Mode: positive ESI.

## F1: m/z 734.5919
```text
55.0545 = 246 [C4H7+],
57.0701 = 380 [C4H9+],
59.0605 = 189,
67.0543 = 774 [C5H7+],
69.0699 = 325 [C5H9+],
71.0855 = 311 [C5H11+],
79.0541 = 446 [C6H7+],
81.0698 = 701 [C6H9+],
83.0854 = 357 [C6H11+],
85.1010 = 199 [C6H13+],
91.0541 = 587 [C7H7+],
93.0698 = 344 [C7H9+],
95.0491 = 272 [C6H7O+],
95.0854 = 744 [C7H11+],
97.1010 = 198 [C7H13+],
105.0698 = 223 [C8H9+],
107.0854 = 247 [C8H11+],
109.1011 = 842 [C8H13+],
117.0697 = 375 [C9H9+],
119.0854 = 284 [C9H11+],
121.1011 = 263,
133.1009 = 429 [C10H13+],
135.1167 = 190 [C10H15+],
143.0854 = 228 [C11H11+],
161.0959 = 314 [C11H13O+],
184.0732 = 376,
257.2112 = 198 [C15H29O3+],
411.3094 = 170 [C24H43O5+],
435.3101 = 345 [C26H43O5+],
437.3242 = 193,
439.3411 = 258 [C26H47O5+],
489.3568 = 249 [C30H49O5+],
495.4410 = 204 [C31H59O4+],
517.3875 = 240 [C32H53O5+],
521.4555 = 999 [C33H61O4+],
522.4587 = 171
```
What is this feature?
Level 4: C44H79NO7 | [M+H]+. Energy setting: 27.5.

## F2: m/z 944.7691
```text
67.0543 = 774 [C5H7+],
69.0699 = 203 [C5H9+],
79.0541 = 502 [C6H7+],
81.0698 = 999 [C6H9+],
83.0854 = 157 [C6H11+],
91.0541 = 599 [C7H7+],
93.0698 = 536 [C7H9+],
95.0854 = 882 [C7H11+],
105.0698 = 332 [C8H9+],
107.0854 = 332 [C8H11+],
109.1011 = 351 [C8H13+],
117.0698 = 244 [C9H9+],
119.0854 = 484 [C9H11+],
121.1010 = 445,
123.1167 = 172,
129.0696 = 124 [C10H9+],
131.0854 = 310 [C10H11+],
133.1010 = 459 [C10H13+],
135.1165 = 192 [C10H15+],
143.0853 = 134 [C11H11+],
145.1010 = 240 [C11H13+],
147.1167 = 257 [C11H15+],
157.1011 = 126 [C12H13+],
159.1169 = 138 [C12H15+],
161.1323 = 196 [C12H17+],
171.1167 = 143 [C13H15+],
173.1326 = 117 [C13H17+],
175.1481 = 135 [C13H19+],
185.1325 = 112 [C14H17+],
201.1638 = 109 [C15H21+],
203.1791 = 237 [C15H23+],
269.2255 = 108 [C20H29+],
337.2727 = 233 [C21H37O3+],
339.2885 = 135 [C21H39O3+],
599.5020 = 410 [C39H67O4+],
647.5017 = 115 [C43H67O4+]
```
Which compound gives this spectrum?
Lipid: TG 58:10 (C61H98O6, [M+NH4]+). Energy setting: 27.5.

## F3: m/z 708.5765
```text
55.0544 = 107 [C4H7+],
57.0701 = 374 [C4H9+],
59.0605 = 103,
67.0543 = 315 [C5H7+],
69.0699 = 141 [C5H9+],
71.0855 = 280 [C5H11+],
79.0541 = 151 [C6H7+],
81.0698 = 292 [C6H9+],
83.0490 = 185 [C5H7O+],
83.0854 = 215 [C6H11+],
85.1010 = 234 [C6H13+],
91.0541 = 390 [C7H7+],
95.0490 = 266 [C6H7O+],
95.0854 = 495 [C7H11+],
97.0646 = 142 [C6H9O+],
97.1011 = 102 [C7H13+],
105.0334 = 63 [C7H5O+],
105.0697 = 188 [C8H9+],
109.1011 = 402 [C8H13+],
117.0697 = 355 [C9H9+],
119.0854 = 186 [C9H11+],
123.1167 = 108,
128.0619 = 85,
133.1010 = 321 [C10H13+],
143.0855 = 201 [C11H11+],
161.0959 = 316 [C11H13O+],
179.1064 = 80 [C11H15O2+],
183.1745 = 110 [C12H23O+],
257.2109 = 186 [C15H29O3+],
313.2735 = 153 [C19H37O3+],
417.2988 = 63,
435.3099 = 389 [C26H43O5+],
463.3394 = 102,
491.3720 = 287 [C30H51O5+],
495.4402 = 999 [C31H59O4+],
496.4435 = 226
```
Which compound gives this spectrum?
Tentative composition C42H78NO7+. Confidence 0.53. Energy setting: 27.5.

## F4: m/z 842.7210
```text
67.0543 = 492 [C5H7+],
69.0698 = 191 [C5H9+],
71.0855 = 266,
79.0541 = 238 [C6H7+],
81.0698 = 602 [C6H9+],
83.0853 = 269,
85.1010 = 176,
91.0541 = 363 [C7H7+],
93.0698 = 310 [C7H9+],
95.0854 = 858 [C7H11+],
97.1010 = 140 [C7H13+],
105.0697 = 274 [C8H9+],
107.0854 = 226 [C8H11+],
109.1010 = 463 [C8H13+],
117.0695 = 218 [C9H9+],
119.0856 = 378 [C9H11+],
121.1011 = 351,
123.1166 = 165,
131.0854 = 288 [C10H11+],
133.1011 = 261 [C10H13+],
135.1166 = 129 [C10H15+],
145.1011 = 163 [C11H13+],
147.1164 = 158 [C11H15+],
157.1008 = 135 [C12H13+],
159.1166 = 160 [C12H15+],
161.1323 = 138 [C12H17+],
171.1165 = 151 [C13H15+],
203.1790 = 303 [C15H23+],
257.2106 = 225 [C15H29O3+],
269.2251 = 304 [C20H29+],
287.2361 = 191 [C20H31O+],
339.2886 = 153 [C21H39O3+],
495.4371 = 200,
521.4555 = 999 [C33H61O4+],
547.4707 = 198,
575.5031 = 147
```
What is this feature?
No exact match. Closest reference: TG 55:6 ([M+NH4]+ 910.7858), shifted by -68.0626 (-C5H8). (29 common, 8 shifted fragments) So [M+NH4]+ of C53H92O6. Treat the relationship as a lead only. Energy setting: 27.5.

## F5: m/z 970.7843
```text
69.0700 = 201 [C5H9+],
79.0542 = 571 [C6H7+],
81.0698 = 945 [C6H9+],
83.0855 = 146 [C6H11+],
91.0541 = 999 [C7H7+],
93.0698 = 657 [C7H9+],
95.0854 = 754 [C7H11+],
105.0698 = 663 [C8H9+],
107.0854 = 385 [C8H11+],
109.1010 = 350 [C8H13+],
117.0697 = 400 [C9H9+],
119.0854 = 671 [C9H11+],
121.1012 = 450,
123.1165 = 145,
129.0696 = 243 [C10H9+],
131.0854 = 629 [C10H11+],
133.1011 = 651 [C10H13+],
135.1167 = 201 [C10H15+],
143.0855 = 226 [C11H11+],
145.1010 = 386 [C11H13+],
147.1166 = 289 [C11H15+],
157.1007 = 207 [C12H13+],
159.1170 = 235 [C12H15+],
161.1324 = 220 [C12H17+],
171.1167 = 256 [C13H15+],
173.1328 = 204 [C13H17+],
175.1478 = 151 [C13H19+],
185.1325 = 234 [C14H17+],
187.1476 = 112 [C14H19+],
189.1638 = 142 [C14H21+],
199.1482 = 116 [C15H19+],
201.1642 = 261 [C15H21+],
203.1793 = 436 [C15H23+],
269.2257 = 211 [C20H29+],
337.2735 = 289 [C21H37O3+],
649.5176 = 346 [C43H69O4+]
```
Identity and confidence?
Tentative composition C63H104NO6+. Energy setting: 27.5.

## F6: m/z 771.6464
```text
55.0545 = 194 [C4H7+],
57.0701 = 489 [C4H9+],
59.0606 = 266,
67.0543 = 710 [C5H7+],
69.0699 = 277 [C5H9+],
71.0855 = 410 [C5H11+],
79.0541 = 401 [C6H7+],
81.0698 = 745 [C6H9+],
83.0854 = 346 [C6H11+],
85.1011 = 247 [C6H13+],
91.0541 = 414 [C7H7+],
93.0698 = 527 [C7H9+],
95.0854 = 999 [C7H11+],
97.1010 = 178 [C7H13+],
105.0698 = 139 [C8H9+],
107.0853 = 203 [C8H11+],
109.1010 = 624 [C8H13+],
117.0698 = 191 [C9H9+],
119.0854 = 350 [C9H11+],
121.0647 = 134 [C8H9O+],
121.1010 = 373,
123.1168 = 149,
131.0854 = 175 [C10H11+],
133.1010 = 150 [C10H13+],
135.1167 = 167 [C10H15+],
149.1326 = 130 [C11H17+],
423.3119 = 527,
477.3566 = 199 [C29H49O5+],
478.3581 = 122,
479.3729 = 387 [C29H51O5+],
495.4438 = 148,
496.4411 = 111,
499.3383 = 110,
543.4340 = 131,
573.4852 = 145 [C35H66NaO4+],
771.6396 = 273 [C47H88NaO6+ precursor]
```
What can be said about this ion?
Tentative composition C47H88NaO6+. Energy setting: 27.5.

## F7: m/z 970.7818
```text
69.0699 = 232 [C5H9+],
71.0855 = 168 [C5H11+],
79.0541 = 696 [C6H7+],
81.0698 = 999 [C6H9+],
83.0853 = 243 [C6H11+],
91.0541 = 819 [C7H7+],
93.0698 = 772 [C7H9+],
95.0854 = 897 [C7H11+],
97.1011 = 131 [C7H13+],
105.0697 = 554 [C8H9+],
107.0854 = 505 [C8H11+],
109.1010 = 407 [C8H13+],
117.0698 = 433 [C9H9+],
119.0854 = 563 [C9H11+],
121.1010 = 405,
123.1167 = 163,
129.0697 = 276 [C10H9+],
131.0854 = 617 [C10H11+],
133.1010 = 396 [C10H13+],
135.1168 = 237 [C10H15+],
143.0855 = 230 [C11H11+],
145.1011 = 359 [C11H13+],
147.1165 = 199 [C11H15+],
157.1010 = 205 [C12H13+],
159.1166 = 229 [C12H15+],
161.1325 = 178 [C12H17+],
169.1009 = 163 [C13H13+],
171.1166 = 271 [C13H15+],
173.1325 = 153 [C13H17+],
175.1479 = 153 [C13H19+],
185.1324 = 176 [C14H17+],
201.1637 = 167 [C15H21+],
203.1791 = 157 [C15H23+],
624.5039 = 238,
625.5145 = 579,
649.5181 = 134 [C43H69O4+]
```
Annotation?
Tentative composition C63H104NO6+. Energy setting: 27.5.

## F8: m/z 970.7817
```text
69.0699 = 252 [C5H9+],
71.0854 = 153 [C5H11+],
79.0541 = 673 [C6H7+],
81.0698 = 999 [C6H9+],
83.0854 = 181 [C6H11+],
91.0541 = 781 [C7H7+],
93.0698 = 658 [C7H9+],
95.0854 = 865 [C7H11+],
105.0698 = 546 [C8H9+],
107.0854 = 351 [C8H11+],
109.1010 = 374 [C8H13+],
117.0698 = 357 [C9H9+],
119.0854 = 486 [C9H11+],
121.1011 = 342,
129.0700 = 242 [C10H9+],
131.0853 = 518 [C10H11+],
133.1010 = 348 [C10H13+],
135.1167 = 246 [C10H15+],
143.0854 = 206 [C11H11+],
145.1010 = 325 [C11H13+],
147.1165 = 192 [C11H15+],
157.1012 = 185 [C12H13+],
159.1166 = 217 [C12H15+],
161.1321 = 164 [C12H17+],
169.1011 = 166 [C13H13+],
171.1168 = 216 [C13H15+],
173.1325 = 157 [C13H17+],
175.1482 = 140 [C13H19+],
185.1323 = 168 [C14H17+],
201.1638 = 162 [C15H21+],
203.1792 = 248 [C15H23+],
269.2258 = 160 [C20H29+],
337.2733 = 203 [C21H37O3+],
624.5019 = 178,
625.5114 = 385,
649.5165 = 235 [C43H69O4+]
```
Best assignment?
Likely formula C63H100O6 ([M+NH4]+, ion C63H104NO6+). Class: Glycerolipids. Confidence 0.98. Energy setting: 27.5.

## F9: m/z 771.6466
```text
55.0546 = 183 [C4H7+],
57.0701 = 476 [C4H9+],
59.0606 = 145,
67.0543 = 757 [C5H7+],
69.0700 = 370 [C5H9+],
71.0855 = 418 [C5H11+],
79.0541 = 427 [C6H7+],
81.0698 = 800 [C6H9+],
83.0854 = 410 [C6H11+],
85.1011 = 190 [C6H13+],
91.0541 = 467 [C7H7+],
93.0697 = 457 [C7H9+],
95.0491 = 118 [C6H7O+],
95.0854 = 999 [C7H11+],
97.1011 = 207 [C7H13+],
105.0699 = 205 [C8H9+],
107.0856 = 182 [C8H11+],
109.1010 = 591 [C8H13+],
111.0803 = 121 [C7H11O+],
117.0697 = 161 [C9H9+],
119.0854 = 296 [C9H11+],
121.1010 = 245,
123.1167 = 142,
129.0695 = 138 [C10H9+],
131.0855 = 167 [C10H11+],
133.1009 = 150 [C10H13+],
135.1166 = 150 [C10H15+],
147.0804 = 93 [C10H11O+],
159.1169 = 103 [C12H15+],
313.2728 = 134 [C19H37O3+],
423.3107 = 274 [C25H43O5+],
451.3396 = 101 [C25H48NaO5+],
477.3564 = 174 [C29H49O5+],
479.3717 = 230 [C29H51O5+],
573.4863 = 154,
771.6447 = 195 [C47H88NaO6+ precursor]
```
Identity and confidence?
Tentative composition C47H88NaO6+. Energy setting: 27.5.

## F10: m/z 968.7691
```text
67.0543 = 877 [C5H7+],
69.0700 = 235 [C5H9+],
71.0855 = 297 [C5H11+],
79.0541 = 771 [C6H7+],
81.0698 = 999 [C6H9+],
83.0854 = 261 [C6H11+],
85.1011 = 181 [C6H13+],
91.0541 = 918 [C7H7+],
93.0698 = 714 [C7H9+],
95.0854 = 817 [C7H11+],
100.1120 = 365,
105.0698 = 609 [C8H9+],
107.0855 = 426 [C8H11+],
109.1012 = 482 [C8H13+],
117.0698 = 546 [C9H9+],
119.0854 = 503 [C9H11+],
121.1010 = 317,
123.1165 = 162,
129.0697 = 310 [C10H9+],
131.0855 = 613 [C10H11+],
133.1010 = 376 [C10H13+],
135.1167 = 175 [C10H15+],
143.0854 = 287 [C11H11+],
145.1011 = 397 [C11H13+],
147.1168 = 237 [C11H15+],
157.1010 = 227 [C12H13+],
159.1170 = 266 [C12H15+],
161.1321 = 182 [C12H17+],
169.1010 = 180 [C13H13+],
171.1168 = 280 [C13H15+],
173.1322 = 188 [C13H17+],
185.1326 = 161 [C14H17+],
211.1476 = 157 [C16H19+],
293.2260 = 169 [C22H29+],
313.2732 = 249 [C19H37O3+],
623.5015 = 713 [C41H67O4+]
```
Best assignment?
Composition C63H102NO6+; not identified further. Class: Glycerolipids. Confidence 1.00. Energy setting: 27.5.

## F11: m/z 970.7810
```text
69.0699 = 295 [C5H9+],
71.0857 = 205 [C5H11+],
79.0541 = 755 [C6H7+],
80.0575 = 121,
81.0698 = 999 [C6H9+],
83.0855 = 245 [C6H11+],
85.1010 = 141 [C6H13+],
91.0541 = 829 [C7H7+],
93.0698 = 829 [C7H9+],
95.0854 = 834 [C7H11+],
105.0698 = 495 [C8H9+],
107.0855 = 377 [C8H11+],
109.1010 = 380 [C8H13+],
117.0698 = 385 [C9H9+],
119.0853 = 502 [C9H11+],
121.1011 = 412,
129.0696 = 269 [C10H9+],
131.0854 = 535 [C10H11+],
132.0887 = 121,
133.1010 = 369 [C10H13+],
135.1169 = 186 [C10H15+],
143.0854 = 209 [C11H11+],
145.1013 = 353 [C11H13+],
147.1163 = 188 [C11H15+],
157.1011 = 198 [C12H13+],
159.1165 = 256 [C12H15+],
161.1328 = 174 [C12H17+],
169.1009 = 134 [C13H13+],
171.1167 = 228 [C13H15+],
173.1324 = 134 [C13H17+],
183.1168 = 132 [C14H15+],
185.1324 = 163 [C14H17+],
203.1786 = 120 [C15H23+],
211.1477 = 122 [C16H19+],
624.5030 = 245,
625.5151 = 409
```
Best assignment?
Tentative composition C63H104NO6+. Energy setting: 27.5.

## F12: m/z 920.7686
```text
67.0543 = 762 [C5H7+],
69.0699 = 242 [C5H9+],
79.0541 = 431 [C6H7+],
81.0698 = 999 [C6H9+],
83.0855 = 188 [C6H11+],
91.0541 = 520 [C7H7+],
93.0698 = 408 [C7H9+],
95.0854 = 736 [C7H11+],
97.1011 = 110 [C7H13+],
105.0697 = 341 [C8H9+],
107.0854 = 327 [C8H11+],
109.1010 = 361 [C8H13+],
117.0697 = 181 [C9H9+],
119.0853 = 368 [C9H11+],
121.1010 = 345,
123.1166 = 178,
131.0853 = 236 [C10H11+],
133.1010 = 404 [C10H13+],
135.1166 = 222 [C10H15+],
145.1010 = 170 [C11H13+],
147.1166 = 204 [C11H15+],
157.1012 = 110 [C12H13+],
159.1168 = 117 [C12H15+],
161.1324 = 148 [C12H17+],
171.1167 = 158 [C13H15+],
175.1481 = 129 [C13H19+],
185.1319 = 148 [C14H17+],
201.1630 = 133 [C15H21+],
203.1792 = 357 [C15H23+],
269.2256 = 263 [C20H29+],
287.2364 = 156 [C20H31O+],
337.2728 = 283 [C21H37O3+],
599.5027 = 522 [C39H67O4+],
600.5065 = 136,
601.5171 = 202 [C39H69O4+],
623.5029 = 120 [C41H67O4+]
```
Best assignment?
Lipid: TG 56:8 (C59H98O6, [M+NH4]+). Energy setting: 27.5.

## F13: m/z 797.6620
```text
57.0701 = 320 [C4H9+],
59.0606 = 227,
67.0543 = 999 [C5H7+],
69.0698 = 271 [C5H9+],
71.0855 = 311 [C5H11+],
74.0964 = 181,
79.0541 = 427 [C6H7+],
81.0698 = 818 [C6H9+],
83.0854 = 401 [C6H11+],
85.1009 = 169 [C6H13+],
91.0541 = 552 [C7H7+],
93.0698 = 553 [C7H9+],
95.0489 = 221 [C6H7O+],
95.0854 = 812 [C7H11+],
97.1012 = 205 [C7H13+],
105.0698 = 295 [C8H9+],
107.0854 = 251 [C8H11+],
109.1010 = 739 [C8H13+],
111.0801 = 138 [C7H11O+],
117.0696 = 276 [C9H9+],
119.0853 = 359 [C9H11+],
121.1011 = 228,
123.1166 = 178,
129.0695 = 136 [C10H9+],
131.0857 = 230 [C10H11+],
133.1009 = 257 [C10H13+],
135.1166 = 153 [C10H15+],
139.0752 = 146 [C8H11O2+],
147.1168 = 148 [C11H15+],
313.2733 = 229 [C19H37O3+],
449.3258 = 134 [C27H45O5+],
451.3393 = 163 [C25H48NaO5+],
452.3435 = 139,
477.3568 = 260 [C29H49O5+],
491.3678 = 136,
797.6578 = 141 [C49H90NaO6+ precursor]
```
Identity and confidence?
Tentative composition C49H90NaO6+. Energy setting: 27.5.

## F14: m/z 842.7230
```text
67.0543 = 794 [C5H7+],
69.0698 = 343 [C5H9+],
71.0855 = 432 [C5H11+],
79.0541 = 354 [C6H7+],
81.0698 = 932 [C6H9+],
83.0854 = 369 [C6H11+],
85.1011 = 397 [C6H13+],
91.0541 = 428 [C7H7+],
93.0698 = 392 [C7H9+],
95.0855 = 999 [C7H11+],
97.1011 = 271 [C7H13+],
105.0697 = 273 [C8H9+],
107.0853 = 244 [C8H11+],
109.1011 = 601 [C8H13+],
117.0697 = 332 [C9H9+],
119.0855 = 294 [C9H11+],
121.1011 = 338,
123.1170 = 234,
129.0697 = 176 [C10H9+],
131.0854 = 342 [C10H11+],
133.1010 = 283 [C10H13+],
135.1166 = 219 [C10H15+],
143.0853 = 194 [C11H11+],
145.1015 = 252 [C11H13+],
157.1011 = 168 [C12H13+],
159.1165 = 191 [C12H15+],
171.1167 = 169 [C13H15+],
184.0731 = 146,
201.1639 = 204 [C15H21+],
203.1793 = 151 [C15H23+],
285.2416 = 156 [C17H33O3+],
313.2731 = 193 [C19H37O3+],
495.4393 = 472 [C31H59O4+],
521.4534 = 183,
523.4734 = 452 [C36H61NO+•],
575.5029 = 281 [C37H67O4+]
```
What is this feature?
Composition C53H96NO6+; not identified further. Class: Glycerolipids. Confidence 0.97. Energy setting: 27.5.

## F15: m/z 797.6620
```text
57.0701 = 473 [C4H9+],
59.0606 = 331,
67.0543 = 999 [C5H7+],
68.0575 = 162,
69.0699 = 357 [C5H9+],
71.0855 = 378 [C5H11+],
74.0964 = 341,
79.0542 = 526 [C6H7+],
81.0698 = 947 [C6H9+],
83.0855 = 345 [C6H11+],
85.1010 = 195 [C6H13+],
91.0541 = 671 [C7H7+],
93.0698 = 641 [C7H9+],
95.0490 = 151 [C6H7O+],
95.0855 = 962 [C7H11+],
96.0885 = 138,
97.1011 = 227 [C7H13+],
105.0698 = 400 [C8H9+],
107.0854 = 260 [C8H11+],
109.1011 = 690 [C8H13+],
111.0801 = 200 [C7H11O+],
117.0696 = 351 [C9H9+],
119.0855 = 403 [C9H11+],
121.1010 = 323,
123.1166 = 187,
129.0697 = 230 [C10H9+],
131.0853 = 237 [C10H11+],
133.1011 = 244 [C10H13+],
135.1165 = 204 [C10H15+],
143.0850 = 138 [C11H11+],
145.1011 = 139 [C11H13+],
147.0804 = 141 [C10H11O+],
475.3415 = 265 [C29H47O5+],
476.3437 = 229,
477.3538 = 211 [C27H50NaO5+],
797.6547 = 200 [C49H90NaO6+ precursor]
```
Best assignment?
Tentative composition C49H90NaO6+. Energy setting: 27.5.

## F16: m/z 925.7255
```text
67.0543 = 876 [C5H7+],
69.0699 = 237 [C5H9+],
74.0964 = 383,
79.0541 = 462 [C6H7+],
81.0698 = 999 [C6H9+],
83.0854 = 207 [C6H11+],
91.0541 = 493 [C7H7+],
93.0698 = 551 [C7H9+],
95.0854 = 727 [C7H11+],
97.1011 = 98 [C7H13+],
102.1276 = 365,
105.0697 = 401 [C8H9+],
107.0854 = 263 [C8H11+],
109.1011 = 424 [C8H13+],
117.0697 = 202 [C9H9+],
119.0854 = 308 [C9H11+],
121.1009 = 288,
123.1168 = 145,
131.0854 = 178 [C10H11+],
133.1008 = 266 [C10H13+],
135.1167 = 171 [C10H15+],
145.1017 = 117 [C11H13+],
147.1168 = 107 [C11H15+],
621.4828 = 217 [C39H66NaO4+],
645.4806 = 234,
925.7232 = 313 [C59H98NaO6+ precursor]
```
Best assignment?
Tentative composition C59H98NaO6+. Energy setting: 27.5.

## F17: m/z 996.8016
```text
69.0699 = 237 [C5H9+],
79.0542 = 585 [C6H7+],
81.0698 = 999 [C6H9+],
83.0854 = 171 [C6H11+],
91.0541 = 801 [C7H7+],
93.0698 = 634 [C7H9+],
95.0854 = 796 [C7H11+],
105.0698 = 578 [C8H9+],
107.0854 = 408 [C8H11+],
109.1011 = 347 [C8H13+],
117.0698 = 338 [C9H9+],
119.0855 = 598 [C9H11+],
121.1010 = 396,
123.1166 = 130,
129.0698 = 208 [C10H9+],
131.0854 = 517 [C10H11+],
133.1010 = 500 [C10H13+],
135.1168 = 244 [C10H15+],
143.0853 = 193 [C11H11+],
145.1010 = 352 [C11H13+],
147.1167 = 229 [C11H15+],
149.1322 = 115 [C11H17+],
157.1011 = 207 [C12H13+],
159.1167 = 244 [C12H15+],
161.1326 = 169 [C12H17+],
169.1008 = 120 [C13H13+],
171.1167 = 188 [C13H15+],
173.1328 = 128 [C13H17+],
175.1480 = 130 [C13H19+],
185.1322 = 144 [C14H17+],
199.1477 = 124 [C15H19+],
201.1635 = 135 [C15H21+],
203.1794 = 198 [C15H23+],
337.2729 = 147 [C21H37O3+],
647.4998 = 132,
651.5333 = 398 [C43H71O4+]
```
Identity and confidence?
Tentative composition C65H106NO6+. Energy setting: 27.5.

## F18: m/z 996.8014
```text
69.0699 = 235 [C5H9+],
79.0541 = 612 [C6H7+],
81.0698 = 999 [C6H9+],
83.0854 = 188 [C6H11+],
91.0541 = 841 [C7H7+],
93.0698 = 675 [C7H9+],
95.0854 = 894 [C7H11+],
97.1009 = 116 [C7H13+],
105.0698 = 592 [C8H9+],
107.0854 = 398 [C8H11+],
109.1011 = 366 [C8H13+],
117.0697 = 362 [C9H9+],
119.0854 = 508 [C9H11+],
121.1010 = 445,
129.0697 = 236 [C10H9+],
131.0854 = 503 [C10H11+],
133.1010 = 443 [C10H13+],
135.1166 = 252 [C10H15+],
143.0855 = 193 [C11H11+],
145.1010 = 346 [C11H13+],
147.1166 = 286 [C11H15+],
157.1011 = 181 [C12H13+],
159.1168 = 242 [C12H15+],
161.1323 = 181 [C12H17+],
169.1011 = 130 [C13H13+],
171.1168 = 215 [C13H15+],
173.1325 = 135 [C13H17+],
175.1481 = 153 [C13H19+],
185.1323 = 180 [C14H17+],
201.1635 = 144 [C15H21+],
203.1792 = 167 [C15H23+],
213.1633 = 118 [C16H21+],
337.2738 = 145 [C21H37O3+],
339.2896 = 124 [C21H39O3+],
647.5012 = 160 [C43H67O4+],
651.5336 = 432 [C43H71O4+]
```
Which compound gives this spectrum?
Tentative composition C65H106NO6+. Energy setting: 27.5.
